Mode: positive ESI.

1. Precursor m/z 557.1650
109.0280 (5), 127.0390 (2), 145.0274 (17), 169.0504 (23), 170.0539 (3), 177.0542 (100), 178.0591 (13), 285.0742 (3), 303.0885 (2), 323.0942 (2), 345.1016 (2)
The ion is C28H29O12+. Retention time: 5.0 min.
Peaks:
  177.0542: C10H9O3+
  169.0504: C8H9O4+
  109.0280: C6H5O2+

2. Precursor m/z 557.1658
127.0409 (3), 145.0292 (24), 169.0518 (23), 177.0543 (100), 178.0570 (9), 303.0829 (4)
The ion is C28H29O12+. Class: Cinnamic acids and derivatives. Retention time: 5.1 min.
Peaks:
  177.0543: C10H9O3+
  145.0292: C9H5O2+

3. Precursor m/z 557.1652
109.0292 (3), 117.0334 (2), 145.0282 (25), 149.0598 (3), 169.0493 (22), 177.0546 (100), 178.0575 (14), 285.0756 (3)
The ion is C28H29O12+. Retention time: 5.2 min.
Peaks:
  177.0546: C10H9O3+
  169.0493: C8H9O4+
  145.0282: C9H5O2+

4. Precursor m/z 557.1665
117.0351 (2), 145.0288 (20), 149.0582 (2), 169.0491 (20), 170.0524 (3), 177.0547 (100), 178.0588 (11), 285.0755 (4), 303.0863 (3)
The ion is C28H29O12+. Class: Cinnamic acids and derivatives. Retention time: 5.2 min.
Peaks:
  285.0755: C16H13O5+
  177.0547: C10H9O3+
  169.0491: C8H9O4+
  145.0288: C9H5O2+

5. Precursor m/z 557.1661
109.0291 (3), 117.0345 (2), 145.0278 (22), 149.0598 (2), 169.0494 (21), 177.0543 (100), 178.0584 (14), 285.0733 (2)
The ion is C28H29O12+. Class: Cinnamic acids and derivatives. Retention time: 5.3 min.
Peaks:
  177.0543: C10H9O3+
  169.0494: C8H9O4+
  145.0278: C9H5O2+

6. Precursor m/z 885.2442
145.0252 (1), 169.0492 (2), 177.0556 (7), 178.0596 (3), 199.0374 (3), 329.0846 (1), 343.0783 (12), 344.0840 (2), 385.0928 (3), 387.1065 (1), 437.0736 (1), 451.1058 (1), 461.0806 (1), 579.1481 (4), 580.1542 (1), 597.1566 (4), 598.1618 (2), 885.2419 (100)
COc1cc(C=CC(=O)OCC2OC(COC(C)=O)(OC3OC(COC(C)=O)C(OC(C)=O)C(O)C3OC(C)=O)C(OC(=O)C=Cc3ccc(O)c(OC)c3)C2O)ccc1O or a close isomer (C40H46O21, [M+Na]+). Retention time: 5.5 min.
Peaks:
  885.2419: precursor
  597.1566: C28H30NaO13+
  385.0928: C20H17O8+
  343.0783: C16H16NaO7+
  329.0846: C12H18NaO9+
  199.0374: C10H8NaO3+
  177.0556: C10H9O3+
  169.0492: C8H9O4+
  145.0252: C7H6NaO2+
Chance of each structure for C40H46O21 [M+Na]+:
  COc1cc(C=CC(=O)OCC2OC(COC(C)=O)(OC3OC(COC(C)=O)C(OC(C)=O)C(O)C3OC(C)=O)C(OC(=O)C=Cc3ccc(O)c(OC)c3)C2O)ccc1O (0.17)
  COc1cc(C=CC(=O)OCC2OC(COC(C)=O)(OC3OC(COC(C)=O)C(O)C(OC(C)=O)C3OC(C)=O)C(OC(=O)C=Cc3ccc(O)c(OC)c3)C2O)ccc1O (0.10)
  COc1cc(C=CC(=O)OCC2OC(COC(C)=O)(OC3OC(COC(C)=O)C(OC(C)=O)C(OC(C)=O)C3O)C(OC(=O)C=Cc3ccc(O)c(OC)c3)C2O)ccc1O (0.06)
  COc1cc(C=CC(=O)OCC2OC(CO)(OC3OC(COC(C)=O)C(OC(C)=O)C(O)C3OC(C)=O)C(OC(=O)C=Cc3ccc(OC(C)=O)c(OC)c3)C2O)ccc1O (in silico) (0.04)
  other (0.63)

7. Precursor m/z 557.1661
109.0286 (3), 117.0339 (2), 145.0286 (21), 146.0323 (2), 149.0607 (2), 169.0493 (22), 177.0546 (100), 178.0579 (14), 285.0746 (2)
The ion is C28H29O12+. Retention time: 5.5 min.
Peaks:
  177.0546: C10H9O3+
  169.0493: C8H9O4+
  145.0286: C9H5O2+

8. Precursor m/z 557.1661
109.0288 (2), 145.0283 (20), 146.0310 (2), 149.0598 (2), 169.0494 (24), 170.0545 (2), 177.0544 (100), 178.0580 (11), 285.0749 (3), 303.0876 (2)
The ion is C28H29O12+. Class: Cinnamic acids and derivatives. Retention time: 5.7 min.
Peaks:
  177.0544: C10H9O3+
  169.0494: C8H9O4+
  145.0283: C9H5O2+

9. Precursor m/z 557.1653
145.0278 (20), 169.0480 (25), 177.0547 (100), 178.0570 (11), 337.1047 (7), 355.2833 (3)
The ion is C28H29O12+. Class: Cinnamic acids and derivatives. Retention time: 5.8 min.
Peaks:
  177.0547: C10H9O3+
  145.0278: C9H5O2+

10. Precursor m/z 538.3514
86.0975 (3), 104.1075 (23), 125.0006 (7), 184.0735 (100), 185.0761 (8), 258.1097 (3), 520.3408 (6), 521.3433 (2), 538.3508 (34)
C26H53NO8P+; most likely C26H52NO8P as [M+H]+. No structure assigned. Class: Glycerophospholipids. Retention time: 5.9 min.
Peaks:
  538.3508: precursor
  520.3408: C26H51NO7P+ (H2O lost)
  184.0735: C5H15NO4P+
  125.0006: C2H6O4P+
  104.1075: C5H14NO+

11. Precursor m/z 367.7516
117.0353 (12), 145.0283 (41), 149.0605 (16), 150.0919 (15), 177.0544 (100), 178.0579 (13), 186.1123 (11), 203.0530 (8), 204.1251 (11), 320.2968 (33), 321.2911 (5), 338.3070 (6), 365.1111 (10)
No confident match or formula. Retention time: 5.9 min.

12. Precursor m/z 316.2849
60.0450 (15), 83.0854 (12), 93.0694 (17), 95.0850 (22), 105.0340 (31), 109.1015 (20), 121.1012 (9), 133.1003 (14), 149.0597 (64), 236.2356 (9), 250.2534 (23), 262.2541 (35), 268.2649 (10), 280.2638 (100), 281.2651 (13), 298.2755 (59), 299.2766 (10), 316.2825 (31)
C18H38NO3+; most likely C18H37NO3 as [M+H]+. No structure assigned. Retention time: 6.1 min.
Peaks:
  316.2825: precursor
  298.2755: C18H36NO2+ (H2O lost)
  280.2638: C18H34NO+ (2 H2O lost)
  268.2649: C17H34NO+ (CH4O2 lost)
  262.2541: C18H32N+ (3 H2O lost)
  250.2534: C17H32N+ (CH6O3 lost)
  133.1003: C10H13+
  121.1012: C9H13+
  109.1015: C8H13+
  95.0850: C7H11+
  93.0694: C7H9+
  83.0854: C6H11+
  60.0450: C2H6NO+
Chance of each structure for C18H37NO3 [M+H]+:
  Prosopine, CC(O)CCCCCCCCCCC1CCC(O)C(CO)N1 (0.16)
  other (0.84)

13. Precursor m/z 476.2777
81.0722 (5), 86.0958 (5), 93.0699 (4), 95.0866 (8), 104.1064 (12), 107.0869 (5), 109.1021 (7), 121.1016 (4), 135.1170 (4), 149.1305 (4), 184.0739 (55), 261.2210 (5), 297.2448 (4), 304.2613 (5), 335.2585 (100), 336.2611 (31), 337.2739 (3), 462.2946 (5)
The ion is C23H43NO7P+. Class: Glycerophospholipids. Retention time: 6.4 min.
Peaks:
  335.2585: C21H35O3+
  261.2210: C18H29O+
  184.0739: C5H15NO4P+
  109.1021: C8H13+
  104.1064: C5H14NO+
  93.0699: C7H9+
  86.0958: C5H12N+

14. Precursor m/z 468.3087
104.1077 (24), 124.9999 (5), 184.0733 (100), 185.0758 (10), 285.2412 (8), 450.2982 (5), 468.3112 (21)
Level 3: LPC 14:0 | C22H46NO7P | [M+H]+. Branching and the place of the chain on the backbone are not determined. Retention time: 6.5 min.
Peaks:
  468.3112: precursor
  450.2982: C22H45NO6P+ (H2O lost)
  285.2412: C17H33O3+
  184.0733: C5H15NO4P+
  124.9999: C2H6O4P+
  104.1077: C5H14NO+

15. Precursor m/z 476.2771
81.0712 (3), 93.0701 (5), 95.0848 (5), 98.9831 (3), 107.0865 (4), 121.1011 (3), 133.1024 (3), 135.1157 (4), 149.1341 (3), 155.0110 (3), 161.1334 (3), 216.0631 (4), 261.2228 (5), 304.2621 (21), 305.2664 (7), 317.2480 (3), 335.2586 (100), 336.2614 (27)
Fragments are those of a lysophosphatidylethanolamine. Mass fits LPE 18:3, C23H42NO7P, as [M+H]+. Double-bond position and branching are not determined. Retention time: 6.5 min.
Peaks:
  335.2586: C21H35O3+
  304.2621: C20H34NO+
  261.2228: C18H29O+
  216.0631: C5H15NO6P+
  95.0848: C7H11+
  93.0701: C7H9+

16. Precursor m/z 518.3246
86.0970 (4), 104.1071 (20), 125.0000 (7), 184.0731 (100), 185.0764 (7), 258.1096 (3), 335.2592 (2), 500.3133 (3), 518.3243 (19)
Level 3: LPC 18:3 | C26H48NO7P | [M+H]+. Retention time: 6.5 min.
Peaks:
  518.3243: precursor
  184.0731: C5H15NO4P+
  125.0000: C2H6O4P+
  104.1071: C5H14NO+
  86.0970: C5H12N+

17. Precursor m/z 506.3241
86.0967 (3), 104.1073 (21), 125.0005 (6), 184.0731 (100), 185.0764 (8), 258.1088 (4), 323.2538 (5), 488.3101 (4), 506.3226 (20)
Lipid: LPC 17:2 (C25H48NO7P, [M+H]+). The chain is known only by its carbons and double bonds. Retention time: 6.6 min.
Peaks:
  506.3226: precursor
  258.1088: C8H21NO6P+
  184.0731: C5H15NO4P+
  125.0005: C2H6O4P+
  104.1073: C5H14NO+

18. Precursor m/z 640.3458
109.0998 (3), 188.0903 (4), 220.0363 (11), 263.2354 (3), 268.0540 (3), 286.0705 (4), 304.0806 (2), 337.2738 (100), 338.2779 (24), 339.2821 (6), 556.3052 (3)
C29H55NO12P+; most likely C29H54NO12P as [M+H]+. No structure assigned. Retention time: 6.6 min.
Peaks:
  337.2738: C21H37O3+
  220.0363: C7H11NO5P+
Chance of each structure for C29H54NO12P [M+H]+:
  CCCCCC=CCC=CCCCCCCCC(=O)OC(CO)COP(=O)(O)OCCNCC1(O)OCC(O)C(O)C1O (0.19)
  CCCCCC=CCC=CCCCCCCCC(=O)OCC(O)COP(=O)(O)OCCNCC1(O)OCC(O)C(O)C1O (0.18)
  other (0.63)

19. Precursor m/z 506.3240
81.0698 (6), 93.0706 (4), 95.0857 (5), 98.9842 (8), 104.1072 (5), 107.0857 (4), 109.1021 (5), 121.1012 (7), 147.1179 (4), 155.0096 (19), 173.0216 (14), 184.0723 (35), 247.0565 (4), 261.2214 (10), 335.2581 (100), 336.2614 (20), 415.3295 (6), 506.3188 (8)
LPC 17:2, C25H48NO7P, [M+H]+; lysophosphatidylcholine by its class-specific fragments. Retention time: 6.6 min.
Peaks:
  506.3188: precursor
  335.2581: C21H35O3+
  261.2214: C18H29O+
  184.0723: C5H15NO4P+
  173.0216: C3H10O6P+
  155.0096: C3H8O5P+
  121.1012: C9H13+
  109.1021: C8H13+
  107.0857: C8H11+
  104.1072: C5H14NO+
  98.9842: H4O4P+
  95.0857: C7H11+
  81.0698: C6H9+

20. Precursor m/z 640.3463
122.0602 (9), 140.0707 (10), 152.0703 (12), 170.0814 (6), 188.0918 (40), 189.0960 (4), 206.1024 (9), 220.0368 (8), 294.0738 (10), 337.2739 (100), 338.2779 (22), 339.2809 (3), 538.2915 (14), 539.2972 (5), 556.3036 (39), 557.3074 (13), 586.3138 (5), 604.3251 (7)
C29H55NO12P+; most likely C29H54NO12P as [M+H]+. No structure assigned. Class: Glycerophospholipids. Retention time: 6.7 min.
Peaks:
  604.3251: C29H51NO10P+ (2 H2O lost)
  586.3138: C29H49NO9P+ (3 H2O lost)
  556.3036: C28H47NO8P+ (CH8O4 lost)
  538.2915: C28H45NO7P+
  337.2739: C21H37O3+
  294.0738: C10H17NO7P+
  220.0368: C7H11NO5P+
  206.1024: C8H16NO5+
  188.0918: C8H14NO4+
  170.0814: C8H12NO3+
  152.0703: C8H10NO2+
  140.0707: C7H10NO2+
  122.0602: C7H8NO+
Chance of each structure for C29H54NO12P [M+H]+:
  CCCCCC=CCC=CCCCCCCCC(=O)OCC(O)COP(=O)(O)OCCNCC1(O)OCC(O)C(O)C1O (0.44)
  CCCCCC=CCC=CCCCCCCCC(=O)OC(CO)COP(=O)(O)OCCNCC1(O)OCC(O)C(O)C1O (0.27)
  Hexosyl LPE 18:2, CCCCCC=CCC=CCCCCCCCC(=O)OC(CO)COP(=O)(O)OCCNC1OC(CO)C(O)C(O)C1O (0.06)
  other (0.23)

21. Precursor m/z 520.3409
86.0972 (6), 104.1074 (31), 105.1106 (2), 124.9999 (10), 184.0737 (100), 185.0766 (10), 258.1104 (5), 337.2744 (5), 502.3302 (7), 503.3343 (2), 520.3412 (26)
Fragments are those of a lysophosphatidylcholine. Mass fits LPC 18:2, C26H50NO7P, as [M+H]+. Retention time: 6.8 min.
Peaks:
  520.3412: precursor
  502.3302: C26H49NO6P+ (H2O lost)
  337.2744: C21H37O3+
  258.1104: C8H21NO6P+
  184.0737: C5H15NO4P+
  124.9999: C2H6O4P+
  104.1074: C5H14NO+
  86.0972: C5H12N+

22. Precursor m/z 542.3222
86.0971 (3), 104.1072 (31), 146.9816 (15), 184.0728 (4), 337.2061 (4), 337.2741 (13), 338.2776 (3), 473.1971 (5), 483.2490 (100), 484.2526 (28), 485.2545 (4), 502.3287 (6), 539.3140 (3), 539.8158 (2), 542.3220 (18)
C26H50NNaO7P+; most likely C26H50NO7P as [M+Na]+. No structure assigned. Class: Glycerophospholipids. Retention time: 6.8 min.
Peaks:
  483.2490: C23H41NaO7P+ (C3H9N lost)
  337.2741: C21H37O3+
  146.9816: C2H5NaO4P+
  104.1072: C5H14NO+

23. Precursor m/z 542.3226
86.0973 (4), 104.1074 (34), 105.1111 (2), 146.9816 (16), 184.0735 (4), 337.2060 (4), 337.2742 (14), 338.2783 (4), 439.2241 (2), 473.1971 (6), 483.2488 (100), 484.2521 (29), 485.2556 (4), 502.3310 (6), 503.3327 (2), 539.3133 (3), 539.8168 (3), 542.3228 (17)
C26H50NNaO7P+; most likely C26H50NO7P as [M+Na]+. No structure assigned. Retention time: 6.8 min.
Peaks:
  502.3310: C26H49NO6P+ (HNaO lost)
  483.2488: C23H41NaO7P+ (C3H9N lost)
  337.2742: C21H37O3+
  146.9816: C2H5NaO4P+
  104.1074: C5H14NO+

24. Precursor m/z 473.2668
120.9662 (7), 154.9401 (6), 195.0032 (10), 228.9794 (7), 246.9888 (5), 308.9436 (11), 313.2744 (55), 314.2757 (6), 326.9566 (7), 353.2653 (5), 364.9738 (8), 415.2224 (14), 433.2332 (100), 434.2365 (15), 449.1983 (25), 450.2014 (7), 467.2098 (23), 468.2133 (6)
No confident match or formula. Retention time: 7.0 min.

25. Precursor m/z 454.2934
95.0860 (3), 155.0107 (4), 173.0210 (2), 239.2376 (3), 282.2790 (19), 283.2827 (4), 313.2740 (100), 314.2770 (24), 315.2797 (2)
Fragments are those of a lysophosphatidylethanolamine. Mass fits LPE 16:0, C21H44NO7P, as [M+H]+. Retention time: 7.0 min.
Peaks:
  313.2740: C19H37O3+
  282.2790: C18H36NO+

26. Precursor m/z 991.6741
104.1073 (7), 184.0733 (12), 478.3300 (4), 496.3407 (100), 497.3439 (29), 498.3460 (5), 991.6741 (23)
The ion is C48H101N2O14P2+. Class: Glycerophospholipids. Retention time: 7.0 min.
Peaks:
  991.6741: precursor
  184.0733: C5H15NO4P+
  104.1073: C5H14NO+

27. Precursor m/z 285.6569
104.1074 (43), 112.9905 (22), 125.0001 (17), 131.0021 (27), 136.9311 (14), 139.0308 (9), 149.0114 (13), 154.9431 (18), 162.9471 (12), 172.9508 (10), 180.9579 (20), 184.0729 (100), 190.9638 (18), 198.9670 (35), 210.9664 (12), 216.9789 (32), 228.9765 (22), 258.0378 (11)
Unknown. Retention time: 7.0 min.

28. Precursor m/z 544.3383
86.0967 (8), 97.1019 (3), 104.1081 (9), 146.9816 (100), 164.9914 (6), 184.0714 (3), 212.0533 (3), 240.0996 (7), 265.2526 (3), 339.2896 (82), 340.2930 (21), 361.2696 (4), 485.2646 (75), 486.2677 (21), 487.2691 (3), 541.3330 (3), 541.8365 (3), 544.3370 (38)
C26H52NNaO7P+; most likely C26H52NO7P as [M+Na]+. No structure assigned. Class: Glycerophospholipids. Retention time: 7.1 min.
Peaks:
  485.2646: C23H43NaO7P+ (C3H9N lost)
  361.2696: C21H38NaO3+
  339.2896: C21H39O3+
  164.9914: C2H7NaO5P+
  146.9816: C2H5NaO4P+
  86.0967: C5H12N+

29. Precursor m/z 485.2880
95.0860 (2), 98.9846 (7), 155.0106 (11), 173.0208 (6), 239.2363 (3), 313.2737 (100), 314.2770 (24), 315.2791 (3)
C22H45O9P, seen as [M+H]+: LPG 16:0. The spectrum gives chain length, not branching or attachment site. Belongs to lysophosphatidylglycerol. Retention time: 7.1 min.
Peaks:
  313.2737: C19H37O3+
  239.2363: C16H31O+
  173.0208: C3H10O6P+
  155.0106: C3H8O5P+

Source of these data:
Source given for the study: food metagenome
Acquired on: maXis
Sample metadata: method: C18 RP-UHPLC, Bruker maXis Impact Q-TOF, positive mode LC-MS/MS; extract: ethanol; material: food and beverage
Dataset: Global Foodomics dataset 3500
MassIVE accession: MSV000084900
